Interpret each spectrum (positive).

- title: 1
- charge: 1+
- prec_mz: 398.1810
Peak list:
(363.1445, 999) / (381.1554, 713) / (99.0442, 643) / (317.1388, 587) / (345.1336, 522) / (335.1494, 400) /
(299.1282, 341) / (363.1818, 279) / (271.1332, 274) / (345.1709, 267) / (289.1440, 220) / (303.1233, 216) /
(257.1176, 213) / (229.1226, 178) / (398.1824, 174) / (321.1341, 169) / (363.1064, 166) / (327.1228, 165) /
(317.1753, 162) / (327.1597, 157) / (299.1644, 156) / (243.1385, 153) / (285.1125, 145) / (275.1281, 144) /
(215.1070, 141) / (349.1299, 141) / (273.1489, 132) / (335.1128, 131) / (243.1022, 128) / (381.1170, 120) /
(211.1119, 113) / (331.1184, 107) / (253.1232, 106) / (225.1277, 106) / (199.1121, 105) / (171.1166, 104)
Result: C19H28NO8+; most likely C19H24O8 as [M+NH4]+. No structure assigned. It comes off at 302 s.
Peaks:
  99.0442 = C5H7O2+
  171.1166 = C13H15+
  199.1121 = C14H15O+
  211.1119 = C15H15O+
  215.1070 = C14H15O2+
  225.1277 = C16H17O+
  229.1226 = C15H17O2+
  243.1385 = C16H19O2+
  253.1232 = C17H17O2+
  257.1176 = C16H17O3+
  271.1332 = C17H19O3+
  273.1489 = C17H21O3+
  275.1281 = C16H19O4+
  285.1125 = C17H17O4+
  289.1440 = C17H21O4+
  299.1282 = C18H19O4+
  303.1233 = C17H19O5+
  317.1388 = C18H21O5+
  321.1341 = C17H21O6+
  327.1228 = C19H19O5+
  331.1184 = C18H19O6+
  335.1128 = C17H19O7+
  335.1494 = C18H23O6+
  345.1336 = C19H21O6+
  349.1299 = C18H21O7+
  363.1445 = C19H23O7+
  381.1554 = C19H25O8+
  398.1824 = C19H28NO8+ (precursor)

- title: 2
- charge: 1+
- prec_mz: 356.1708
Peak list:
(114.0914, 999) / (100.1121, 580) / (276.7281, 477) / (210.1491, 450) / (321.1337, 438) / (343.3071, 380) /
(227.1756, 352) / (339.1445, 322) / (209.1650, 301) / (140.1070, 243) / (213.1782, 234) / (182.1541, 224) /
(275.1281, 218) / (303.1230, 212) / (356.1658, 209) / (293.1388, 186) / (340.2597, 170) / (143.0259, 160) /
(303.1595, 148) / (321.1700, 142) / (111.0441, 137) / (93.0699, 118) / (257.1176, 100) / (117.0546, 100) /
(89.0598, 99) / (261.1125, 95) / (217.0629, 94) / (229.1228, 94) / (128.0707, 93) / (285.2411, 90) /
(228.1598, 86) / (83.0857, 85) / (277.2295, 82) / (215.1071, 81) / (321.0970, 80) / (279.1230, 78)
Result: Ion formula C17H26NO7+; adduct and structure open. It comes off at 309 s.
Peaks:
  83.0857 = C6H11+
  89.0598 = C4H9O2+
  93.0699 = C7H9+
  111.0441 = C6H7O2+
  117.0546 = C5H9O3+
  182.1541 = C11H20NO+
  210.1491 = C12H20NO2+
  215.1071 = C14H15O2+
  228.1598 = C12H22NO3+
  229.1228 = C15H17O2+
  257.1176 = C16H17O3+
  261.1125 = C15H17O4+
  275.1281 = C16H19O4+
  279.1230 = C15H19O5+
  293.1388 = C16H21O5+
  303.1230 = C17H19O5+
  321.1337 = C17H21O6+
  339.1445 = C17H23O7+

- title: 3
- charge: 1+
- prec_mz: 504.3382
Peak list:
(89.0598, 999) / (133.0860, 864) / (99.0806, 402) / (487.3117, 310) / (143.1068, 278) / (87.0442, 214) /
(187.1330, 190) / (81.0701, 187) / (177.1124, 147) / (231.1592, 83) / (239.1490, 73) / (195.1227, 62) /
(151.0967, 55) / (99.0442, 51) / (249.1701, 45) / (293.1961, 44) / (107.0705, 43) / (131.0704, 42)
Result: C22H50NO11+; most likely C22H46O11 as [M+NH4]+. No structure assigned. Class: Organooxygen compounds. It comes off at 310 s.
Peaks:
  81.0701 = C6H9+
  87.0442 = C4H7O2+
  89.0598 = C4H9O2+
  99.0442 = C5H7O2+
  99.0806 = C6H11O+
  107.0705 = C4H11O3+
  131.0704 = C6H11O3+
  133.0860 = C6H13O3+
  143.1068 = C8H15O2+
  151.0967 = C6H15O4+
  177.1124 = C8H17O4+
  187.1330 = C10H19O3+
  195.1227 = C8H19O5+
  231.1592 = C12H23O4+
  239.1490 = C10H23O6+
  249.1701 = C12H25O5+
  487.3117 = C22H47O11+

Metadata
Source given for the study: environmental samples
Instrument: Q Exactive
Study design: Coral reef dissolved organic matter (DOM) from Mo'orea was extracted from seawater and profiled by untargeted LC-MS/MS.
Setting: coral reef, Mo'orea
Method: Q Exactive LC-MS/MS, PPL extract
Material: seawater DOM (PPL extract)
Title: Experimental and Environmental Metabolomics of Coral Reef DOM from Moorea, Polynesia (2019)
